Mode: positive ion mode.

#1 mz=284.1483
# dominant (above 50% of base peak)
121.065 [C8H9O+] 266.138 [C14H20NO4+ (H2O lost)]
# intermediate (15-50%)
146.081 [C6H12NO3+]
# minor (below 15%)
70.065 [C4H8N+] 122.068 150.091 [C9H12NO+] 267.141 284.149 [precursor]
Result: Likely formula C14H21NO5 ([M+H]+, ion C14H22NO5+). (p = 0.90). RT 0.4 min.

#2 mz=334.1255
# dominant (above 50% of base peak)
334.126 [precursor]
# intermediate (15-50%)
188.068 [C9H11NNaO2+] 230.079 [C11H13NNaO3+] 272.125 [C14H19NNaO3+ (CH2O3 lost)] 316.115 [C15H19NNaO5+ (H2O lost)]
# minor (below 15%)
60.045 [C2H6NO+] 86.097 [C5H12N+] 127.037 [C4H8NaO3+] 132.102 [C6H14NO2+] 185.066 187.144 192.102 [C11H14NO2+] 214.123 [C14H16NO+] 236.105 254.115 [C14H17NNaO2+ (CH4O4 lost)] 260.089 [C12H15NNaO4+ (C3H6O2 lost)] 281.149 298.104
Result: Likely formula C15H21NO6 ([M+Na]+, ion C15H21NNaO6+). (p = 0.98). RT 0.6 min.

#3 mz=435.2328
# dominant (above 50% of base peak)
86.096 [C5H12N+] 126.055 [C6H8NO2+] 232.117 [C10H18NO5+] 417.223 [C19H33N2O8+ (H2O lost)]
# intermediate (15-50%)
70.065 [C4H8N+] 74.060 [C3H8NO+] 84.044 [C4H6NO+] 84.081 [C5H10N+] 104.071 [C4H10NO2+] 126.091 [C7H12NO+] 132.102 [C6H14NO2+] 214.107 [C10H16NO4+] 223.144 [C12H19N2O2+] 237.159 [C13H21N2O2+] 250.128 [C10H20NO6+] 289.175 [C13H25N2O5+] 399.214 [C19H31N2O7+ (2 H2O lost)] 435.232 [precursor]
Result: Tentative composition C19H35N2O9+. (p = 0.59). RT 0.5 min.

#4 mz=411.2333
# dominant (above 50% of base peak)
84.081 [C5H10N+] 95.049 [C6H7O+] 178.123 [C11H16NO+] 212.128 [C11H18NO3+] 214.144 [C11H20NO3+] 230.139 [C11H20NO4+] 246.133 [C11H20NO5+] 411.234 [precursor]
# intermediate (15-50%)
86.096 [C5H12N+] 98.096 [C6H12N+] 156.102 [C8H14NO2+] 196.133 [C11H18NO2+] 232.154 [C11H22NO4+] 265.175 [C11H25N2O5+] 375.213 [C17H31N2O7+ (2 H2O lost)] 376.161 392.155 393.223 [C17H33N2O8+ (H2O lost)]
Result: Likely formula C17H34N2O9 ([M+H]+, ion C17H35N2O9+). (p = 0.91). RT 0.3 min.

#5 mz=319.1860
# dominant (above 50% of base peak)
86.096 [C5H12N+] 132.102 [C6H14NO2+]
# minor (below 15%)
72.081 [C4H10N+] 110.071 146.081 [C6H12NO3+] 173.128 [C8H17N2O2+] 188.092 [C8H14NO4+] 319.186 [precursor]
Result: Likely formula C14H26N2O6 ([M+H]+, ion C14H27N2O6+). Class: Carboxylic acids and derivatives. (p = 0.97). RT 0.4 min.

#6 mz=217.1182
# dominant (above 50% of base peak)
72.081 [C4H10N+] 116.071 [C5H10NO2+]
# intermediate (15-50%)
70.065 [C4H8N+] 74.060 [C3H8NO+]
# minor (below 15%)
84.081 [C5H10N+] 199.107 [C9H15N2O3+ (H2O lost)] 200.128
Result: Likely formula C9H16N2O4 ([M+H]+, ion C9H17N2O4+). Class: Carboxylic acids and derivatives. (p = 1.00). RT 0.4 min.
Chance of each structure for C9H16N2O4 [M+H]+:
  30% H-thr-pro-oh, CC(O)C(N)C(=O)N1CCCC1C(=O)O
  70% something else

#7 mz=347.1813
# dominant (above 50% of base peak)
86.097 [C5H12N+] 216.098 239.139 [C12H19N2O3+]
# intermediate (15-50%)
60.045 [C2H6NO+] 72.081 [C4H10N+] 74.060 [C3H8NO+] 105.066 [C3H9N2O2+] 129.102 [C6H13N2O+] 132.102 [C6H14NO2+] 143.118 [C7H15N2O+] 171.077 [C7H11N2O3+] 173.129 [C8H17N2O2+] 189.087 [C7H13N2O4+] 201.123 [C9H17N2O3+] 281.149 [C14H21N2O4+ (CH6O3 lost)] 293.149 [C15H21N2O4+ (3 H2O lost)] 329.172 [C15H25N2O6+ (H2O lost)] 347.183 [precursor]
Result: Tentative composition C15H27N2O7+. (p = 0.59). RT 0.6 min.

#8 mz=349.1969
# dominant (above 50% of base peak)
295.164 [C15H23N2O4+ (3 H2O lost)]
# intermediate (15-50%)
86.096 [C5H12N+] 126.055 [C6H8NO2+] 178.123 [C11H16NO+]
# minor (below 15%)
83.049 [C5H7O+] 84.044 [C4H6NO+] 110.060 [C6H8NO+] 150.091 [C9H12NO+] 180.138 [C11H18NO+] 186.112 [C9H16NO3+] 188.068 196.133 [C11H18NO2+] 201.123 [C9H17N2O3+] 214.144 [C11H20NO3+] 230.079 296.168 313.175 [C15H25N2O5+ (2 H2O lost)] 331.186 [C15H27N2O6+ (H2O lost)]
Result: Tentative composition C15H29N2O7+. This ion alone may not settle the call. (p = 0.76). RT 0.5 min.

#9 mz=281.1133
# dominant (above 50% of base peak)
72.081 120.081 [C8H10N+] 136.076 166.086 [C9H12NO2+]
# intermediate (15-50%)
88.039 [C3H6NO2+] 116.071 137.079 175.087 [C10H11N2O+] 200.070 [C12H10NO2+ (CH7NO3 lost)] 221.092 [C11H13N2O3+ (C2H4O2 lost)] 235.108 [C12H15N2O3+ (CH2O2 lost)] 246.076 [C13H12NO4+ (H2O + NH3 lost)]
# minor (below 15%)
70.065 87.055 91.054 [C7H7+] 117.074 162.041 182.081
Result: [M+H]+ of C13H16N2O5. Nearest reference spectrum Asp-Phe, NC(CC(=O)O)C(O)=NC(Cc1ccccc1)C(=O)O; the fit is partial, so an isomer is as likely. RT 0.6 min.

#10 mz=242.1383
# dominant (above 50% of base peak)
140.107 [C8H14NO+] 242.138 [precursor]
# intermediate (15-50%)
86.096 [C5H12N+] 178.122 [C11H16NO+ (CH2O2 + H2O lost)] 196.133 [C11H18NO2+ (CH2O2 lost)]
# minor (below 15%)
57.034 [C3H5O+] 69.070 [C5H9+] 83.049 [C5H7O+] 83.060 84.044 [C4H6NO+] 95.049 [C6H7O+] 111.044 [C6H7O2+] 113.060 [C6H9O2+] 122.060 [C7H8NO+] 124.076 [C7H10NO+] 140.071 [C7H10NO2+] 168.065 [C8H10NO3+ (C4H10O lost)] 224.128 [C12H18NO3+ (H2O lost)]
Result: Ion formula C12H20NO4+; adduct and structure open. Class: Carboxylic acids and derivatives. (p = 1.00). RT 0.4 min.

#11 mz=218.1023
# dominant (above 50% of base peak)
116.071 [C5H10NO2+]
# intermediate (15-50%)
70.065 [C4H8N+] 72.081 [C4H10N+] 74.060 [C3H8NO+] 200.092 [C9H14NO4+ (H2O lost)] 200.128
# minor (below 15%)
56.050 [C3H6N+] 84.044 [C4H6NO+] 84.081 [C5H10N+] 86.096 [C5H12N+] 98.060 102.055 [C4H8NO2+] 117.074 126.055 [C6H8NO2+ (C3H8O3 lost)] 145.073 172.097 [C8H14NO3+ (CH2O2 lost)] 199.107 218.103 [precursor]
Result: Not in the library, but it fragments like H-thr-pro-oh (CC(O)C(N)C(=O)N1CCCC1C(=O)O) offset by +0.9840 = +O -HN. (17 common, 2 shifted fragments) Likely C9H15NO5, observed as [M+H]+. The formula is firmer than the structure. RT 0.3 min.

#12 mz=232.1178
# dominant (above 50% of base peak)
196.097 [C10H14NO3+ (2 H2O lost)] 214.107 [C10H16NO4+ (H2O lost)] 232.118 [precursor]
# intermediate (15-50%)
86.060 [C4H8NO+] 87.044 [C4H7O2+] 98.060 [C5H8NO+] 111.044 [C6H7O2+] 116.071 [C5H10NO2+] 128.071 [C6H10NO2+] 178.086 [C10H12NO2+ (3 H2O lost)]
# minor (below 15%)
70.065 [C4H8N+] 72.081 [C4H10N+] 86.097 [C5H12N+] 95.049 [C6H7O+] 129.003 140.071 [C7H10NO2+ (C3H8O3 lost)] 147.014 186.112 [C9H16NO3+ (CH2O2 lost)]
Result: Ion formula C10H18NO5+; adduct and structure open. (p = 0.98). RT 0.3 min.

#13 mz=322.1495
# dominant (above 50% of base peak)
180.102 [C10H14NO2+] 208.097 [C11H14NO3+] 226.107 [C11H16NO4+ (C2H8O4 lost)] 258.133 [C12H20NO5+ (CH2O2 + H2O lost)] 286.128 [C13H20NO6+ (2 H2O lost)] 304.138 [C13H22NO7+ (H2O lost)]
# intermediate (15-50%)
72.081 [C4H10N+] 120.044 [C7H6NO+] 125.047 [C6H7NO2+•] 164.107 [C10H14NO+] 198.112 [C10H16NO3+] 267.134
# minor (below 15%)
84.081 [C5H10N+] 138.055 [C7H8NO2+] 162.091 [C10H12NO+] 196.097 [C10H14NO3+] 276.144 [C12H22NO6+ (CH2O2 lost)] 287.131
Result: Likely formula C13H23NO8 ([M+H]+, ion C13H24NO8+). Class: Carboxylic acids and derivatives. (p = 0.99). RT 0.4 min.

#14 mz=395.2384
# dominant (above 50% of base peak)
84.081 [C5H10N+] 95.049 [C6H7O+] 178.123 [C11H16NO+] 196.133 [C11H18NO2+] 214.144 [C11H20NO3+] 230.139 [C11H20NO4+]
# intermediate (15-50%)
86.096 [C5H12N+] 126.055 [C6H8NO2+] 156.102 [C8H14NO2+] 212.128 [C11H18NO3+] 232.118 [C10H18NO5+] 232.154 [C11H22NO4+] 311.159 [C15H23N2O5+ (C2H12O3 lost)] 359.219 [C17H31N2O6+ (2 H2O lost)] 360.165 376.161 378.175 395.240 [precursor]
Result: Likely formula C17H34N2O8 ([M+H]+, ion C17H35N2O8+). (p = 0.94). RT 0.4 min.

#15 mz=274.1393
# dominant (above 50% of base peak)
190.097 [C10H12N3O+ (CH8O4 lost)] 238.119 [C11H16N3O3+ (2 H2O lost)]
# intermediate (15-50%)
95.060 [C5H7N2+] 112.087 [C5H10N3+] 154.097 [C7H12N3O+] 274.140 [precursor]
# minor (below 15%)
70.065 [C4H8N+] 81.034 [C5H5O+] 83.060 [C4H7N2+] 108.056 [C5H6N3+] 202.098 [C11H12N3O+ (H8O4 lost)] 220.108 [C11H14N3O2+ (3 H2O lost)] 239.122 256.129 [C11H18N3O4+ (H2O lost)]
Result: Likely formula C11H19N3O5 ([M+H]+, ion C11H20N3O5+). (p = 0.99). RT 0.3 min.
Chance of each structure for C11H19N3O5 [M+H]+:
  8% O=CC(NCCc1c[nH]cn1)C(O)C(O)C(O)CO (in silico)
  5% O=C(CNCCc1cnc[nH]1)C(O)C(O)C(O)CO (in silico)
  87% something else

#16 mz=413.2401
# dominant (above 50% of base peak)
70.065 [C4H8N+] 213.123 [C10H17N2O3+]
# intermediate (15-50%)
116.071 [C5H10NO2+] 244.129 [C10H18N3O4+] 254.114 [C11H16N3O4+]
# minor (below 15%)
72.081 [C4H10N+] 84.081 [C5H10N+] 86.097 [C5H12N+] 110.071 [C5H8N3+] 120.081 [C8H10N+] 147.076 [C5H11N2O3+] 173.092 [C7H13N2O3+] 173.128 [C8H17N2O2+] 187.108 [C8H15N2O3+] 214.126 251.135 [C8H19N4O5+] 261.131 359.160
Result: Likely formula C19H32N4O6 ([M+H]+, ion C19H33N4O6+). (p = 0.96). RT 0.7 min.

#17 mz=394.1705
# dominant (above 50% of base peak)
376.160 [C16H26NO9+ (H2O lost)]
# intermediate (15-50%)
86.060 [C4H8NO+] 182.081 [C9H12NO3+] 196.097 [C10H14NO3+] 214.107 [C10H16NO4+] 230.102 [C10H16NO5+] 232.118 [C10H18NO5+] 311.159 358.150 [C16H24NO8+ (2 H2O lost)]
# minor (below 15%)
84.081 [C5H10N+] 86.096 [C5H12N+] 95.049 [C6H7O+] 98.060 [C5H8NO+] 99.044 [C5H7O2+] 101.060 [C5H9O2+] 212.092 [C10H14NO4+] 231.110 248.113 [C10H18NO6+]
Result: Ion formula C16H28NO10+; adduct and structure open. (p = 0.99). RT 0.4 min.

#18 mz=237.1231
# dominant (above 50% of base peak)
120.081 [C8H10N+] 166.086 [C9H12NO2+ (C3H5NO lost)]
# minor (below 15%)
70.065 [C4H8N+] 167.090 190.123 191.115 237.123 [precursor]
Result: Likely formula C12H16N2O3 ([M+H]+, ion C12H17N2O3+). (p = 0.99). RT 0.9 min.
Chance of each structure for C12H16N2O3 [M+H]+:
  30% Ala-phe, CC(N)C(=O)NC(Cc1ccccc1)C(=O)O
  70% something else

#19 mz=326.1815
# dominant (above 50% of base peak)
110.071 [C5H8N3+]
# intermediate (15-50%)
70.065 [C4H8N+] 72.081 [C4H10N+] 86.096 [C5H12N+] 89.060 133.086 164.107 [C10H14NO+] 167.092 [C7H11N4O+] 178.061 [C8H8N3O2+] 195.088 [C8H11N4O2+] 223.155 [C11H19N4O+] 227.100 [C8H13N5O3+•]
# minor (below 15%)
84.081 [C5H10N+] 88.112 [C5H14N+] 116.071 [C5H10NO2+] 120.081 [C8H10N+] 122.071 [C6H8N3+] 251.151 [C12H19N4O2+ (C2H5NO2 lost)]
Result: Likely formula C14H23N5O4 ([M+H]+, ion C14H24N5O4+). Class: Polypeptides. (p = 0.97). RT 0.8 min.

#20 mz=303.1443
# dominant (above 50% of base peak)
110.071 [C5H8N3+] 159.113 [C7H15N2O2+]
# intermediate (15-50%)
86.096 [C5H12N+]
# minor (below 15%)
70.065 [C4H8N+] 72.081 [C4H10N+] 87.055 [C3H7N2O+] 102.091 [C5H12NO+] 114.091 [C6H12NO+] 116.071 [C5H10NO2+] 121.065 [C8H9O+] 127.050 [C5H7N2O2+] 132.102 [C6H14NO2+] 156.077 [C6H10N3O2+] 187.108 [C8H15N2O3+] 257.139 [C14H17N4O+ (CH2O2 lost)] 285.133 [C15H17N4O2+ (H2O lost)] 303.143 [precursor]
Result: Tentative composition C15H19N4O3+. This ion alone may not settle the call. (p = 0.68). RT 0.7 min.

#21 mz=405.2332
# dominant (above 50% of base peak)
72.081 [C4H10N+] 159.113 [C7H15N2O2+]
# intermediate (15-50%)
70.065 [C4H8N+] 86.096 [C5H12N+] 112.087 [C5H10N3+] 114.102 [C5H12N3+] 187.108 [C8H15N2O3+] 219.134 [C9H19N2O4+] 313.175 [C15H25N2O5+ (C2H8N2O2 lost)] 387.217 405.229
# minor (below 15%)
89.060 [C4H9O2+] 114.091 [C6H12NO+] 133.086 187.143 [C9H19N2O2+] 201.123 [C9H17N2O3+] 223.144 [C12H19N2O2+] 352.186 [C17H26N3O5+ (2 H2O + NH3 lost)]
Result: Likely formula C17H32N4O7 ([M+H]+, ion C17H33N4O7+). Class: Polypeptides. (p = 0.95). RT 0.5 min.

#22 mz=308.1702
# dominant (above 50% of base peak)
70.065 [C4H8N+] 72.081 [C4H10N+] 86.096 [C5H12N+] 193.017 224.128 [C12H18NO3+ (CH8O4 lost)] 272.149 [C13H22NO5+ (2 H2O lost)]
# intermediate (15-50%)
83.049 [C5H7O+] 84.044 [C4H6NO+] 84.081 [C5H10N+] 110.071 120.081 [C8H10N+] 146.118 [C7H16NO2+] 150.091 [C9H12NO+] 164.107 [C10H14NO+] 211.028 221.092 257.033 290.159 [C13H24NO6+ (H2O lost)]
Result: Tentative composition C13H26NO7+. (p = 0.53). RT 0.9 min.

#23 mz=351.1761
# dominant (above 50% of base peak)
267.134 [C13H19N2O4+ (CH8O4 lost)]
# intermediate (15-50%)
221.129 [C12H17N2O2+] 297.144 [C14H21N2O5+ (3 H2O lost)] 315.154 [C14H23N2O6+ (2 H2O lost)]
# minor (below 15%)
72.081 [C4H10N+] 86.096 [C5H12N+] 122.060 [C7H8NO+] 126.055 [C6H8NO2+] 154.050 [C7H8NO3+] 154.086 [C8H12NO2+] 164.107 [C10H14NO+] 170.081 [C8H12NO3+] 188.092 [C8H14NO4+] 189.123 [C8H17N2O3+] 268.137 316.135 333.165 [C14H25N2O7+ (H2O lost)] 334.149 [C14H24NO8+ (NH3 lost)]
Result: Likely formula C14H26N2O8 ([M+H]+, ion C14H27N2O8+). (p = 0.91). RT 0.4 min.

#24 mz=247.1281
# dominant (above 50% of base peak)
86.096 [C5H12N+] 132.102 [C6H14NO2+] 201.123 [C9H17N2O3+ (CH2O2 lost)]
# intermediate (15-50%)
69.070 [C5H9+] 84.081 [C5H10N+] 88.039 [C3H6NO2+] 141.102 [C7H13N2O+] 166.086 [C9H12NO2+ (CH7NO3 lost)] 187.108 [C8H15N2O3+ (C2H4O2 lost)] 212.092 [C10H14NO4+ (H2O + NH3 lost)]
# minor (below 15%)
72.081 [C4H10N+] 87.055 [C3H7N2O+] 110.024 [C5H4NO2+] 116.070 [C5H10NO2+] 156.102 [C8H14NO2+ (C2H5NO3 lost)] 183.113 [C9H15N2O2+ (CH2O2 + H2O lost)] 228.122 229.118 [C10H17N2O4+ (H2O lost)]
Result: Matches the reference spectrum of aspartylleucine. Formula C10H18N2O5, ion [M+H]+, structure CC(C)CC(NC(=O)C(N)CC(=O)O)C(=O)O. Stereochemistry is not determined. RT 0.5 min.

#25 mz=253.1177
# dominant (above 50% of base peak)
60.045 [C2H6NO+] 120.081 [C8H10N+] 166.086 [C9H12NO2+ (C3H5NO2 lost)]
# intermediate (15-50%)
89.060 103.039 133.086 207.111
# minor (below 15%)
70.065 [C4H8N+] 87.044 109.076 121.085 131.070 136.076 [C8H10NO+] 162.091 [C10H12NO+ (C2H5NO3 lost)] 167.090 179.154 183.113 253.119 [precursor]
Result: Tentative: Ser-phe (C12H16N2O4, [M+H]+), NC(CO)C(=O)NC(Cc1ccccc1)C(=O)O, or a close isomer. RT 0.9 min.

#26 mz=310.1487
# dominant (above 50% of base peak)
274.128 [C12H20NO6+ (2 H2O lost)]
# intermediate (15-50%)
128.071 [C6H10NO2+] 158.081 [C7H12NO3+] 256.118 [C12H18NO5+ (3 H2O lost)] 292.139 [C12H22NO7+ (H2O lost)] 310.149 [precursor]
# minor (below 15%)
99.044 [C5H7O2+] 110.060 [C6H8NO+] 146.081 [C6H12NO3+] 176.071 [C10H10NO2+] 200.092 [C9H14NO4+] 238.107 [C12H16NO4+ (H8O4 lost)] 275.131
Result: Ion formula C12H24NO8+; adduct and structure open. Class: Organooxygen compounds. (p = 0.93). RT 0.3 min.

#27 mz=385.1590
# dominant (above 50% of base peak)
301.117 [C16H17N2O4+ (CH8O4 lost)]
# intermediate (15-50%)
70.065 [C4H8N+] 108.044 [C6H6NO+] 120.081 [C8H10N+] 255.113 [C15H15N2O2+] 349.139 [C17H21N2O6+ (2 H2O lost)]
# minor (below 15%)
72.081 [C4H10N+] 85.040 [C3H5N2O+] 86.096 [C5H12N+] 110.071 140.070 [C7H10NO2+] 166.086 [C9H12NO2+] 173.092 [C7H13N2O3+] 223.108 [C11H15N2O3+] 226.119 268.115 302.121 331.128 [C17H19N2O5+ (3 H2O lost)]
Result: Likely formula C17H24N2O8 ([M+H]+, ion C17H25N2O8+). Class: Carboxylic acids and derivatives. (p = 0.94). RT 0.8 min.

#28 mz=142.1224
# dominant (above 50% of base peak)
86.060 [C4H8NO+ (C4H8 lost)] 142.123 [precursor]
# intermediate (15-50%)
69.070 [C5H9+ (C3H7NO lost)] 74.060 [C3H8NO+ (C5H8 lost)] 82.065 [C5H8N+ (C3H8O lost)] 86.096 [C5H12N+ (C3H4O lost)] 100.076 [C5H10NO+ (C3H6 lost)] 113.964
# minor (below 15%)
56.965 58.066 [C3H8N+ (C5H8O lost)] 68.050 [C4H6N+ (C4H10O lost)] 70.065 [C4H8N+ (C4H8O lost)] 72.081 [C4H10N+ (C4H6O lost)] 72.937 84.081 [C5H10N+ (C3H6O lost)] 124.076 124.112 [C8H14N+ (H2O lost)] 131.974
Result: Ion formula C8H16NO+; adduct and structure open. (p = 0.99). RT 0.4 min.

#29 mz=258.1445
# dominant (above 50% of base peak)
204.113 [C11H14N3O+ (3 H2O lost)] 222.124 [C11H16N3O2+ (2 H2O lost)]
# intermediate (15-50%)
95.049 [C6H7O+] 95.060 [C5H7N2+] 110.060 [C6H8NO+] 110.071 [C5H8N3+] 112.087 [C5H10N3+] 240.134 [C11H18N3O3+ (H2O lost)] 258.146 [precursor]
# minor (below 15%)
83.060 [C4H7N2+] 114.066 [C4H8N3O+] 122.071 [C6H8N3+] 129.102 [C6H13N2O+] 154.097 [C7H12N3O+] 164.107 [C10H14NO+ (CH6N2O3 lost)] 205.117 210.112 223.127
Result: Likely formula C11H19N3O4 ([M+H]+, ion C11H20N3O4+). (p = 0.94). RT 0.4 min.

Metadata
Source: Homo sapiens
MS platform: Q Exactive
Study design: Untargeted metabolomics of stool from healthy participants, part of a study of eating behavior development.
Material: stool
Extract: ethanol-water (9:1)
Method: C18 RP-UHPLC, Q Exactive, positive mode
Clinical group: healthy
Title: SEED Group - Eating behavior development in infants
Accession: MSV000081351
